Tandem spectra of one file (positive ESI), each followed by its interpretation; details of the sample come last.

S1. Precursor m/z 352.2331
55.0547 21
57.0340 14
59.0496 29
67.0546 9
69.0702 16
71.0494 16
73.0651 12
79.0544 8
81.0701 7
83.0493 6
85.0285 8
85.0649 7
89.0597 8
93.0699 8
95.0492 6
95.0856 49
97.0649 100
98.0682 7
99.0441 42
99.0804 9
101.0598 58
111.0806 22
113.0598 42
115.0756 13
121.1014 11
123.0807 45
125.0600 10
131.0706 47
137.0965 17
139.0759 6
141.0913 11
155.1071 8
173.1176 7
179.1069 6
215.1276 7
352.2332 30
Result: Ion C16H34NO7+, likely [M+NH4]+ of C16H30O7; structure open. Likely class: Organooxygen compounds. (p = 0.95). Retention 172 s.
Annotated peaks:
  55.0547 C4H7+
  57.0340 C3H5O+
  59.0496 C3H7O+
  67.0546 C5H7+
  69.0702 C5H9+
  71.0494 C4H7O+
  73.0651 C4H9O+
  79.0544 C6H7+
  81.0701 C6H9+
  83.0493 C5H7O+
  85.0285 C4H5O2+
  85.0649 C5H9O+
  89.0597 C4H9O2+
  93.0699 C7H9+
  95.0492 C6H7O+
  95.0856 C7H11+
  97.0649 C6H9O+
  99.0441 C5H7O2+
  99.0804 C6H11O+
  101.0598 C5H9O2+
  111.0806 C7H11O+
  113.0598 C6H9O2+
  115.0756 C6H11O2+
  121.1014 C9H13+
  125.0600 C7H9O2+
  131.0706 C6H11O3+
  137.0965 C9H13O+
  139.0759 C8H11O2+
  141.0913 C8H13O2+
  155.1071 C9H15O2+ (loss of C7H19NO5)
  173.1176 C9H17O3+ (loss of C7H17NO4)
  179.1069 C11H15O2+ (loss of C5H19NO5)
  352.2332 C16H34NO7+ (precursor)

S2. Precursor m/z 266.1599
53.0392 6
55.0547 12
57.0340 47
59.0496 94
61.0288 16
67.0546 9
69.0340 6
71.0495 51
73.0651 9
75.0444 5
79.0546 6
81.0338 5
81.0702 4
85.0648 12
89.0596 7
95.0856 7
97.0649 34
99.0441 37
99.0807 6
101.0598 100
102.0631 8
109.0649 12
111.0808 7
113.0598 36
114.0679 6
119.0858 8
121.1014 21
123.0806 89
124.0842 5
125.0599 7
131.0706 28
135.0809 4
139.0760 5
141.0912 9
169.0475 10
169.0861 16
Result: Ion C11H24NO6+, likely [M+NH4]+ of C11H20O6; structure open. (p = 0.90). Retention 167 s.
Annotated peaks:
  53.0392 C4H5+
  55.0547 C4H7+
  57.0340 C3H5O+
  59.0496 C3H7O+
  61.0288 C2H5O2+
  67.0546 C5H7+ (loss of C6H17NO6)
  69.0340 C4H5O+ (loss of C7H19NO5)
  71.0495 C4H7O+ (loss of C7H17NO5)
  73.0651 C4H9O+ (loss of C7H15NO5)
  75.0444 C3H7O2+ (loss of C8H17NO4)
  79.0546 C6H7+ (loss of C5H17NO6)
  81.0338 C5H5O+ (loss of C6H19NO5)
  81.0702 C6H9+ (loss of C5H15NO6)
  85.0648 C5H9O+ (loss of C6H15NO5)
  89.0596 C4H9O2+ (loss of C7H15NO4)
  95.0856 C7H11+ (loss of C4H13NO6)
  97.0649 C6H9O+ (loss of C5H15NO5)
  99.0441 C5H7O2+ (loss of C6H17NO4)
  99.0807 C6H11O+ (loss of C5H13NO5)
  101.0598 C5H9O2+ (loss of C6H15NO4)
  109.0649 C7H9O+ (loss of C4H15NO5)
  111.0808 C7H11O+ (loss of C4H13NO5)
  113.0598 C6H9O2+ (loss of C5H15NO4)
  119.0858 C9H11+ (loss of C2H13NO6)
  121.1014 C9H13+ (loss of C2H11NO6)
  125.0599 C7H9O2+ (loss of C4H15NO4)
  131.0706 C6H11O3+ (loss of C5H13NO3)
  135.0809 C9H11O+ (loss of C2H13NO5)
  139.0760 C8H11O2+ (loss of C3H13NO4)
  141.0912 C8H13O2+ (loss of C3H11NO4)
  169.0861 C9H13O3+ (loss of C2H11NO3)

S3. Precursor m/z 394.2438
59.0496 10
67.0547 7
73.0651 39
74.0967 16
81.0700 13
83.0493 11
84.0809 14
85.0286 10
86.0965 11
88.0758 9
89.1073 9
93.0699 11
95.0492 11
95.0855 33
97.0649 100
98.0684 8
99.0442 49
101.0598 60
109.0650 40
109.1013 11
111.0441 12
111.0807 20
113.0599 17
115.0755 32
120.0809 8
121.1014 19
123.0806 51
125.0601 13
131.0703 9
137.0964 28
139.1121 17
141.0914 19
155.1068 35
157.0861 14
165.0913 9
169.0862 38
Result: Ion C18H36NO8+, likely [M+NH4]+ of C18H32O8; structure open. (p = 0.98). Retention 169 s.
Annotated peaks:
  59.0496 C3H7O+
  67.0547 C5H7+
  73.0651 C4H9O+
  81.0700 C6H9+
  83.0493 C5H7O+
  85.0286 C4H5O2+
  93.0699 C7H9+
  95.0492 C6H7O+
  95.0855 C7H11+
  97.0649 C6H9O+
  99.0442 C5H7O2+
  101.0598 C5H9O2+
  109.0650 C7H9O+
  109.1013 C8H13+
  111.0441 C6H7O2+
  111.0807 C7H11O+
  113.0599 C6H9O2+
  115.0755 C6H11O2+
  121.1014 C9H13+
  125.0601 C7H9O2+
  131.0703 C6H11O3+
  137.0964 C9H13O+
  139.1121 C9H15O+
  141.0914 C8H13O2+
  155.1068 C9H15O2+
  157.0861 C8H13O3+
  165.0913 C10H13O2+
  169.0862 C9H13O3+

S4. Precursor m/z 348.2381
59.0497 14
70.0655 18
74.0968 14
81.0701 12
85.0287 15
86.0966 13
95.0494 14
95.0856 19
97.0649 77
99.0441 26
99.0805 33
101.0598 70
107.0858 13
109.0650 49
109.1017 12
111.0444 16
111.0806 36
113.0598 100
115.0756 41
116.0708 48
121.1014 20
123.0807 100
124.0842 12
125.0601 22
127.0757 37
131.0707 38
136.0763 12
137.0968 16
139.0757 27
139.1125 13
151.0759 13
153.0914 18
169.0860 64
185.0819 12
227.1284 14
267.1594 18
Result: Tentative composition C17H34NO6+. (p = 0.80). Retention 165 s.
Annotated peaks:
  59.0497 C3H7O+
  81.0701 C6H9+
  85.0287 C4H5O2+
  95.0494 C6H7O+
  95.0856 C7H11+
  97.0649 C6H9O+
  99.0441 C5H7O2+
  99.0805 C6H11O+
  101.0598 C5H9O2+
  107.0858 C8H11+
  109.0650 C7H9O+
  109.1017 C8H13+
  111.0444 C6H7O2+
  111.0806 C7H11O+
  113.0598 C6H9O2+
  115.0756 C6H11O2+
  121.1014 C9H13+
  125.0601 C7H9O2+
  127.0757 C7H11O2+
  131.0707 C6H11O3+
  137.0968 C9H13O+
  139.0757 C8H11O2+
  139.1125 C9H15O+
  151.0759 C9H11O2+ (loss of C8H23NO4)
  153.0914 C9H13O2+ (loss of C8H21NO4)
  169.0860 C9H13O3+ (loss of C8H21NO3)
  185.0819 C9H13O4+ (loss of C8H21NO2)
  267.1594 C15H23O4+ (loss of C2H11NO2)

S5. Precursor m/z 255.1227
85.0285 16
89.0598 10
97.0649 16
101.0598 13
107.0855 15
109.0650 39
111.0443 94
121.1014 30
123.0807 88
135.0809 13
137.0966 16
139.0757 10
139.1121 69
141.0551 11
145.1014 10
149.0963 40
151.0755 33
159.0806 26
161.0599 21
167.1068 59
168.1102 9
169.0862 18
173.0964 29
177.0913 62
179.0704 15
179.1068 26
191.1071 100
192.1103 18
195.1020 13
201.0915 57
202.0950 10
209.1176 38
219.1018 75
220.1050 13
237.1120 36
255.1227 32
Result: Composition C13H19O5+; not identified further. (p = 1.00). Retention 165 s.
Annotated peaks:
  85.0285 C4H5O2+ (loss of C9H14O3)
  89.0598 C4H9O2+ (loss of C9H10O3)
  97.0649 C6H9O+ (loss of C7H10O4)
  101.0598 C5H9O2+ (loss of C8H10O3)
  107.0855 C8H11+ (loss of C5H8O5)
  109.0650 C7H9O+ (loss of C6H10O4)
  111.0443 C6H7O2+ (loss of C7H12O3)
  121.1014 C9H13+ (loss of C4H6O5)
  135.0809 C9H11O+ (loss of C4H8O4)
  137.0966 C9H13O+ (loss of C4H6O4)
  139.0757 C8H11O2+ (loss of C5H8O3)
  139.1121 C9H15O+ (loss of C4H4O4)
  141.0551 C7H9O3+ (loss of C6H10O2)
  145.1014 C11H13+ (loss of C2H6O5)
  149.0963 C10H13O+ (loss of C3H6O4)
  151.0755 C9H11O2+ (loss of C4H8O3)
  159.0806 C11H11O+ (loss of C2H8O4)
  161.0599 C10H9O2+ (loss of C3H10O3)
  167.1068 C10H15O2+ (loss of C3H4O3)
  169.0862 C9H13O3+ (loss of C4H6O2)
  173.0964 C12H13O+ (loss of CH6O4)
  177.0913 C11H13O2+ (loss of C2H6O3)
  179.0704 C10H11O3+ (loss of C3H8O2)
  179.1068 C11H15O2+ (loss of C2H4O3)
  191.1071 C12H15O2+ (loss of CH2O2 + H2O)
  195.1020 C11H15O3+ (loss of C2H4O2)
  201.0915 C13H13O2+ (loss of 3 H2O)
  209.1176 C12H17O3+ (loss of CH2O2)
  219.1018 C13H15O3+ (loss of 2 H2O)
  237.1120 C13H17O4+ (loss of H2O)
  255.1227 C13H19O5+ (precursor)

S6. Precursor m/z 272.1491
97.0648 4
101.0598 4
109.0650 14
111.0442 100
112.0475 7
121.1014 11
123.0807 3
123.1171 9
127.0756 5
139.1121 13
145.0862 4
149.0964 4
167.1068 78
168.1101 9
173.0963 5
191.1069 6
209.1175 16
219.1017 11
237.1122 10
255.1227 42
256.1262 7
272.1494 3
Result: Ion C13H22NO5+, likely [M+NH4]+ of C13H18O5; structure open. (p = 0.99). Retention 168 s.
Annotated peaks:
  97.0648 C6H9O+ (loss of C7H13NO4)
  101.0598 C5H9O2+ (loss of C8H13NO3)
  109.0650 C7H9O+ (loss of C6H13NO4)
  111.0442 C6H7O2+ (loss of C7H15NO3)
  121.1014 C9H13+ (loss of C4H9NO5)
  123.1171 C9H15+ (loss of C4H7NO5)
  127.0756 C7H11O2+ (loss of C6H11NO3)
  139.1121 C9H15O+ (loss of C4H7NO4)
  145.0862 C7H13O3+ (loss of C6H9NO2)
  149.0964 C10H13O+ (loss of C3H9NO4)
  167.1068 C10H15O2+ (loss of C3H7NO3)
  173.0963 C12H13O+ (loss of CH9NO4)
  191.1069 C12H15O2+ (loss of CH7NO3)
  209.1175 C12H17O3+ (loss of CH5NO2)
  219.1017 C13H15O3+ (loss of 2 H2O + NH3)
  237.1122 C13H17O4+ (loss of H2O + NH3)
  255.1227 C13H19O5+ (loss of NH3)
  272.1494 C13H22NO5+ (precursor)

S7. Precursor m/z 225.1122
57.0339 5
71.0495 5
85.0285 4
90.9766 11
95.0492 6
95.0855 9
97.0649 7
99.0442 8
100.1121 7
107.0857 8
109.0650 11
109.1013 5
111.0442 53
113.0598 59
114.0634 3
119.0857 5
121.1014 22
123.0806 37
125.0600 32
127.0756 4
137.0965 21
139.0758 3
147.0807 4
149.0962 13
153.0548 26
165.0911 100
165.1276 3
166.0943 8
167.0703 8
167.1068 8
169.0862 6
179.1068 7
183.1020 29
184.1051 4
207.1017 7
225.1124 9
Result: Composition C12H17O4+; not identified further. (p = 1.00). Retention 172 s.
Annotated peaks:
  57.0339 C3H5O+ (loss of C9H12O3)
  71.0495 C4H7O+ (loss of C8H10O3)
  85.0285 C4H5O2+ (loss of C8H12O2)
  95.0492 C6H7O+ (loss of C6H10O3)
  95.0855 C7H11+ (loss of C5H6O4)
  97.0649 C6H9O+ (loss of C6H8O3)
  99.0442 C5H7O2+ (loss of C7H10O2)
  107.0857 C8H11+ (loss of C4H6O4)
  109.0650 C7H9O+ (loss of C5H8O3)
  109.1013 C8H13+ (loss of C4H4O4)
  111.0442 C6H7O2+ (loss of C6H10O2)
  113.0598 C6H9O2+ (loss of C6H8O2)
  119.0857 C9H11+ (loss of C3H6O4)
  121.1014 C9H13+ (loss of C3H4O4)
  125.0600 C7H9O2+ (loss of C5H8O2)
  127.0756 C7H11O2+ (loss of C5H6O2)
  137.0965 C9H13O+ (loss of C3H4O3)
  149.0962 C10H13O+ (loss of C2H4O3)
  153.0548 C8H9O3+ (loss of C4H8O)
  165.0911 C10H13O2+ (loss of C2H4O2)
  167.0703 C9H11O3+ (loss of C3H6O)
  167.1068 C10H15O2+ (loss of C2H2O2)
  169.0862 C9H13O3+ (loss of C3H4O)
  179.1068 C11H15O2+ (loss of CH2O2)
  183.1020 C10H15O3+ (loss of C2H2O)
  207.1017 C12H15O3+ (loss of H2O)
  225.1124 C12H17O4+ (precursor)

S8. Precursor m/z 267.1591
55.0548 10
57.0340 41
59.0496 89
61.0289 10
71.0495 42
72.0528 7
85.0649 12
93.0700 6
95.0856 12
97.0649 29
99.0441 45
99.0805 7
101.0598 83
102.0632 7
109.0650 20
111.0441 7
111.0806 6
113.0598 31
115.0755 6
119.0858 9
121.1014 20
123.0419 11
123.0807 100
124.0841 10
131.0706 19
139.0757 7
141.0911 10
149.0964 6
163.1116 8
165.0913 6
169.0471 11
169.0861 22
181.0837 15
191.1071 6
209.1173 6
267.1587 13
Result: Composition C15H23O4+; not identified further. (p = 0.94). Retention 167 s.
Annotated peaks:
  55.0548 C4H7+
  57.0340 C3H5O+
  59.0496 C3H7O+
  61.0289 C2H5O2+
  71.0495 C4H7O+ (loss of C11H16O3)
  85.0649 C5H9O+ (loss of C10H14O3)
  93.0700 C7H9+ (loss of C8H14O4)
  95.0856 C7H11+ (loss of C8H12O4)
  97.0649 C6H9O+ (loss of C9H14O3)
  99.0441 C5H7O2+ (loss of C10H16O2)
  99.0805 C6H11O+ (loss of C9H12O3)
  101.0598 C5H9O2+ (loss of C10H14O2)
  109.0650 C7H9O+ (loss of C8H14O3)
  111.0441 C6H7O2+ (loss of C9H16O2)
  111.0806 C7H11O+ (loss of C8H12O3)
  113.0598 C6H9O2+ (loss of C9H14O2)
  115.0755 C6H11O2+ (loss of C9H12O2)
  119.0858 C9H11+ (loss of C6H12O4)
  121.1014 C9H13+ (loss of C6H10O4)
  131.0706 C6H11O3+ (loss of C9H12O)
  139.0757 C8H11O2+ (loss of C7H12O2)
  141.0911 C8H13O2+ (loss of C7H10O2)
  149.0964 C10H13O+ (loss of C5H10O3)
  163.1116 C11H15O+ (loss of C4H8O3)
  165.0913 C10H13O2+ (loss of C5H10O2)
  169.0861 C9H13O3+ (loss of C6H10O)
  191.1071 C12H15O2+ (loss of C3H8O2)
  209.1173 C12H17O3+ (loss of C3H6O)
  267.1587 C15H23O4+ (precursor)

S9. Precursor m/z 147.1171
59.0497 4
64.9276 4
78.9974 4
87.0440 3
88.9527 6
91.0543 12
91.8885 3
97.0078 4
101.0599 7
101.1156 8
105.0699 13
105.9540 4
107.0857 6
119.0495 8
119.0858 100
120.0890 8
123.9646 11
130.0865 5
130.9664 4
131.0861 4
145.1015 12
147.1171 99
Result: Composition C11H15+; not identified further. (p = 0.99). Retention 165 s.
Annotated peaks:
  91.0543 C7H7+ (loss of C4H8)
  105.0699 C8H9+ (loss of C3H6)
  107.0857 C8H11+ (loss of C3H4)
  119.0858 C9H11+ (loss of C2H4)
  147.1171 C11H15+ (precursor)

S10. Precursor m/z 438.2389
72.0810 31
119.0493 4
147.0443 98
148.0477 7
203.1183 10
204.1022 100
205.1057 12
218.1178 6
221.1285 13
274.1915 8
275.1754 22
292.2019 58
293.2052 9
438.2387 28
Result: Neutral formula C25H31N3O4 ([M+H]+); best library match Dicoumaroyl Spermidine, SMILES O=C(C=Cc1ccc(O)cc1)NCCCCNCCCNC(=O)C=Cc1ccc(O)cc1. Retention 168 s.
Annotated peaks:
  72.0810 C4H10N+
  119.0493 C8H7O+
  147.0443 C9H7O2+ coumaroyl acylium
  203.1183 C12H15N2O+
  204.1022 C12H14NO2+
  221.1285 C12H17N2O2+
  274.1915 C16H24N3O+ (loss of C9H8O3)
  275.1754 C16H23N2O2+ (loss of C9H9NO2)
  292.2019 C16H26N3O2+ (loss of C9H6O2)
  438.2387 C25H32N3O4+ (precursor)

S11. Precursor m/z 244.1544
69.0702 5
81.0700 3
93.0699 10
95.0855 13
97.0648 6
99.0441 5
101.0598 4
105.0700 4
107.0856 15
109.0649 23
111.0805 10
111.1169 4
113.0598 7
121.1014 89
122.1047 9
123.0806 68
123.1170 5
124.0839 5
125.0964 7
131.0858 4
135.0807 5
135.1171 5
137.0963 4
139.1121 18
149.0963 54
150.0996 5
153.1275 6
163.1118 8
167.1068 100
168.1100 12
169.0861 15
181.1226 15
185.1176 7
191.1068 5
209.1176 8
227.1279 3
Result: Composition C12H22NO4+; not identified further. (p = 1.00). Retention 172 s.
Annotated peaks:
  69.0702 C5H9+ (loss of C7H13NO4)
  93.0699 C7H9+ (loss of C5H13NO4)
  95.0855 C7H11+ (loss of C5H11NO4)
  97.0648 C6H9O+ (loss of C6H13NO3)
  99.0441 C5H7O2+ (loss of C7H15NO2)
  107.0856 C8H11+ (loss of C4H11NO4)
  109.0649 C7H9O+ (loss of C5H13NO3)
  111.0805 C7H11O+ (loss of C5H11NO3)
  113.0598 C6H9O2+ (loss of C6H13NO2)
  121.1014 C9H13+ (loss of C3H9NO4)
  123.1170 C9H15+ (loss of C3H7NO4)
  125.0964 C8H13O+ (loss of C4H9NO3)
  131.0858 C10H11+ (loss of C2H11NO4)
  135.0807 C9H11O+ (loss of C3H11NO3)
  135.1171 C10H15+ (loss of C2H7NO4)
  139.1121 C9H15O+ (loss of C3H7NO3)
  149.0963 C10H13O+ (loss of C2H9NO3)
  153.1275 C10H17O+ (loss of C2H5NO3)
  163.1118 C11H15O+ (loss of CH7NO3)
  167.1068 C10H15O2+ (loss of C2H7NO2)
  169.0861 C9H13O3+ (loss of C3H9NO)
  181.1226 C11H17O2+ (loss of CH5NO2)
  185.1176 C10H17O3+ (loss of C2H5NO)
  191.1068 C12H15O2+ (loss of 2 H2O + NH3)
  209.1176 C12H17O3+ (loss of H2O + NH3)

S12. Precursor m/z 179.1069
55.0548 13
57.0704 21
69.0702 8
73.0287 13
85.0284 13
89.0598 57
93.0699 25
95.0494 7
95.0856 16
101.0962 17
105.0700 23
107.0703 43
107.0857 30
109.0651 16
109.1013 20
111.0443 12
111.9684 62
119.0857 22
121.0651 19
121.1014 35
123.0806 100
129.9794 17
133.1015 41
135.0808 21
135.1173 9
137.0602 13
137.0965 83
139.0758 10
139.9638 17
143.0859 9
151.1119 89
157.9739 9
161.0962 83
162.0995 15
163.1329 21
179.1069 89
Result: Composition C11H15O2+; not identified further. (p = 1.00). Retention 164 s.
Annotated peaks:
  55.0548 C4H7+ (loss of C7H8O2)
  57.0704 C4H9+ (loss of C7H6O2)
  69.0702 C5H9+ (loss of C6H6O2)
  73.0287 C3H5O2+ (loss of C8H10)
  85.0284 C4H5O2+ (loss of C7H10)
  93.0699 C7H9+ (loss of C4H6O2)
  95.0494 C6H7O+ (loss of C5H8O)
  95.0856 C7H11+ (loss of C4H4O2)
  105.0700 C8H9+ (loss of C3H6O2)
  107.0857 C8H11+ (loss of C3H4O2)
  109.0651 C7H9O+ (loss of C4H6O)
  109.1013 C8H13+ (loss of C3H2O2)
  111.0443 C6H7O2+ (loss of C5H8)
  119.0857 C9H11+ (loss of C2H4O2)
  121.0651 C8H9O+ (loss of C3H6O)
  121.1014 C9H13+ (loss of C2H2O2)
  133.1015 C10H13+ (loss of CH2O2)
  135.0808 C9H11O+ (loss of C2H4O)
  135.1173 C10H15+ (loss of CO2)
  137.0602 C8H9O2+ (loss of C3H6)
  137.0965 C9H13O+ (loss of C2H2O)
  139.0758 C8H11O2+ (loss of C3H4)
  143.0859 C11H11+ (loss of 2 H2O)
  151.1119 C10H15O+ (loss of CO)
  161.0962 C11H13O+ (loss of H2O)
  179.1069 C11H15O2+ (precursor)

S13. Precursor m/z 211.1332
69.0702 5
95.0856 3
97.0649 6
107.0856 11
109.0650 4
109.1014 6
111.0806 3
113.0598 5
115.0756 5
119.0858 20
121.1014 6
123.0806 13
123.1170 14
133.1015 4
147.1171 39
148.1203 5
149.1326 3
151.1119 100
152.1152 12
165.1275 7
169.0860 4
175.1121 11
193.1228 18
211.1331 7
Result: Composition C12H19O3+; not identified further. (p = 1.00). Retention 164 s.
Annotated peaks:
  69.0702 C5H9+ (loss of C7H10O3)
  97.0649 C6H9O+ (loss of C6H10O2)
  107.0856 C8H11+ (loss of C4H8O3)
  109.0650 C7H9O+ (loss of C5H10O2)
  109.1014 C8H13+ (loss of C4H6O3)
  113.0598 C6H9O2+ (loss of C6H10O)
  115.0756 C6H11O2+ (loss of C6H8O)
  119.0858 C9H11+ (loss of C3H8O3)
  121.1014 C9H13+ (loss of C3H6O3)
  123.1170 C9H15+ (loss of C3H4O3)
  133.1015 C10H13+ (loss of C2H6O3)
  147.1171 C11H15+ (loss of CH2O2 + H2O)
  151.1119 C10H15O+ (loss of C2H4O2)
  165.1275 C11H17O+ (loss of CH2O2)
  169.0860 C9H13O3+ (loss of C3H6)
  175.1121 C12H15O+ (loss of 2 H2O)
  193.1228 C12H17O2+ (loss of H2O)
  211.1331 C12H19O3+ (precursor)

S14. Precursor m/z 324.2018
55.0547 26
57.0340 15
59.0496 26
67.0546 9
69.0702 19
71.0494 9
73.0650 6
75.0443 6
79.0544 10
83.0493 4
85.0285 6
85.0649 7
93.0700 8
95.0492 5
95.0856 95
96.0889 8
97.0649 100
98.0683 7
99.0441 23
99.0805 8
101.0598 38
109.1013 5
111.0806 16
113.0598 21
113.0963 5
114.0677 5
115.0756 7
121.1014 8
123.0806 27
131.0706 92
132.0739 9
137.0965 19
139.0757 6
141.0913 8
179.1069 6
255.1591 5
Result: Ion C14H30NO7+, likely [M+NH4]+ of C14H26O7; structure open. (p = 0.92). Retention 173 s.
Annotated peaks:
  55.0547 C4H7+
  57.0340 C3H5O+
  59.0496 C3H7O+
  67.0546 C5H7+
  69.0702 C5H9+
  71.0494 C4H7O+
  73.0650 C4H9O+
  75.0443 C3H7O2+
  79.0544 C6H7+
  83.0493 C5H7O+
  85.0285 C4H5O2+
  85.0649 C5H9O+
  93.0700 C7H9+
  95.0492 C6H7O+
  95.0856 C7H11+
  97.0649 C6H9O+
  99.0441 C5H7O2+
  99.0805 C6H11O+
  101.0598 C5H9O2+
  109.1013 C8H13+
  111.0806 C7H11O+
  113.0598 C6H9O2+
  113.0963 C7H13O+
  115.0756 C6H11O2+
  121.1014 C9H13+
  131.0706 C6H11O3+ (loss of C8H19NO4)
  137.0965 C9H13O+ (loss of C5H17NO6)
  139.0757 C8H11O2+ (loss of C6H19NO5)
  141.0913 C8H13O2+ (loss of C6H17NO5)
  179.1069 C11H15O2+ (loss of C3H15NO5)

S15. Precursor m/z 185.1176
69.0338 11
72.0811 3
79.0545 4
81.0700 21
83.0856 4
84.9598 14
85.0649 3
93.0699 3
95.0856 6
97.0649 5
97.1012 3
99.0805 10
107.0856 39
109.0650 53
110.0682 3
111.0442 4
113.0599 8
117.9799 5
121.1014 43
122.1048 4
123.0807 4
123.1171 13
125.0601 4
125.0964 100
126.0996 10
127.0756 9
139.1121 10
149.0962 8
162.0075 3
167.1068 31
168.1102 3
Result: Ion C10H17O3+, likely [M+H]+ of C10H16O3; structure open. (p = 0.87). Retention 168 s.
Chance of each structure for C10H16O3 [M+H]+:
  3-isopropenyl-6-oxoheptanoic acid, C=C(C)C(CCC(C)=O)CC(=O)O: 14%
  not listed: 86%
Annotated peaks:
  69.0338 C4H5O+ (loss of C6H12O2)
  79.0545 C6H7+ (loss of C4H10O3)
  81.0700 C6H9+ (loss of C4H8O3)
  95.0856 C7H11+ (loss of C3H6O3)
  97.0649 C6H9O+ (loss of C4H8O2)
  99.0805 C6H11O+ (loss of C4H6O2)
  107.0856 C8H11+ (loss of C2H6O3)
  109.0650 C7H9O+ (loss of C3H8O2)
  111.0442 C6H7O2+ (loss of C4H10O)
  113.0599 C6H9O2+ (loss of C4H8O)
  121.1014 C9H13+ (loss of CH2O2 + H2O)
  123.1171 C9H15+ (loss of CH2O3)
  125.0964 C8H13O+ (loss of C2H4O2)
  127.0756 C7H11O2+ (loss of C3H6O)
  139.1121 C9H15O+ (loss of CH2O2)
  149.0962 C10H13O+ (loss of 2 H2O)
  167.1068 C10H15O2+ (loss of H2O)

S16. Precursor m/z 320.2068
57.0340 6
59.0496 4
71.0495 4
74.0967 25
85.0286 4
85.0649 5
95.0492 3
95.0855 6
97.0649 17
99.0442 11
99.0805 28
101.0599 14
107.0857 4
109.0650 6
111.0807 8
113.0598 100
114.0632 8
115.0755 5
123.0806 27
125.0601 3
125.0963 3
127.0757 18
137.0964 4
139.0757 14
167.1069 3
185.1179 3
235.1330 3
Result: Composition C15H30NO6+; not identified further. (p = 0.99). Retention 168 s.
Annotated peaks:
  57.0340 C3H5O+
  59.0496 C3H7O+
  71.0495 C4H7O+
  85.0286 C4H5O2+
  85.0649 C5H9O+
  95.0855 C7H11+
  97.0649 C6H9O+
  99.0442 C5H7O2+
  99.0805 C6H11O+
  101.0599 C5H9O2+
  107.0857 C8H11+
  109.0650 C7H9O+
  111.0807 C7H11O+
  113.0598 C6H9O2+
  115.0755 C6H11O2+
  127.0757 C7H11O2+ (loss of C8H19NO4)
  137.0964 C9H13O+ (loss of C6H17NO5)
  139.0757 C8H11O2+ (loss of C7H19NO4)

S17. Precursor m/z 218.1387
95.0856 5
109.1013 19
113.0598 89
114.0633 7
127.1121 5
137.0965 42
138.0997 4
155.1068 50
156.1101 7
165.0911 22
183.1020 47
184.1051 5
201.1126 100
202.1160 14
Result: Composition C10H20NO4+; not identified further. (p = 1.00). Retention 169 s.
Annotated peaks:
  95.0856 C7H11+ (loss of C3H9NO4)
  109.1013 C8H13+ (loss of C2H7NO4)
  113.0598 C6H9O2+ (loss of C4H11NO2)
  127.1121 C8H15O+ (loss of C2H5NO3)
  137.0965 C9H13O+ (loss of CH7NO3)
  155.1068 C9H15O2+ (loss of CH5NO2)
  165.0911 C10H13O2+ (loss of 2 H2O + NH3)
  183.1020 C10H15O3+ (loss of H2O + NH3)
  201.1126 C10H17O4+ (loss of NH3)

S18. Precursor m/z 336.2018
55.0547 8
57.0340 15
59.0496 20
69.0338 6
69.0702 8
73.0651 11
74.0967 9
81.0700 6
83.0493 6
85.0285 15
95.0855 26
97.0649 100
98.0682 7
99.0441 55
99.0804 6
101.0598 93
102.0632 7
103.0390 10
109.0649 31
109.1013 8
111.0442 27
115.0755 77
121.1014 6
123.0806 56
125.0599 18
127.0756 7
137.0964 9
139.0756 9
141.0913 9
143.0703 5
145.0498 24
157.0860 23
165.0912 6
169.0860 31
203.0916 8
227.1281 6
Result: Composition C15H30NO7+; not identified further. (p = 0.98). Retention 168 s.
Annotated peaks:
  55.0547 C4H7+
  57.0340 C3H5O+
  59.0496 C3H7O+
  69.0338 C4H5O+
  69.0702 C5H9+
  73.0651 C4H9O+
  81.0700 C6H9+
  83.0493 C5H7O+
  85.0285 C4H5O2+
  95.0855 C7H11+
  97.0649 C6H9O+
  99.0441 C5H7O2+
  99.0804 C6H11O+
  101.0598 C5H9O2+
  103.0390 C4H7O3+
  109.0649 C7H9O+
  109.1013 C8H13+
  111.0442 C6H7O2+
  115.0755 C6H11O2+
  121.1014 C9H13+
  125.0599 C7H9O2+
  127.0756 C7H11O2+
  137.0964 C9H13O+ (loss of C6H17NO6)
  139.0756 C8H11O2+ (loss of C7H19NO5)
  141.0913 C8H13O2+ (loss of C7H17NO5)
  143.0703 C7H11O3+ (loss of C8H19NO4)
  145.0498 C6H9O4+ (loss of C9H21NO3)
  157.0860 C8H13O3+ (loss of C7H17NO4)
  165.0912 C10H13O2+ (loss of C5H17NO5)
  169.0860 C9H13O3+ (loss of C6H17NO4)
  203.0916 C9H15O5+ (loss of C6H15NO2)
  227.1281 C12H19O4+ (loss of C3H11NO3)

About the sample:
Organism or sample type: Mus musculus
Mass spectrometer: Q Exactive
Treatment: mono-colonized with Lactobacillus plantarum
Material: feces
Title: Mono-Colonized GF Reporter Mice
Repository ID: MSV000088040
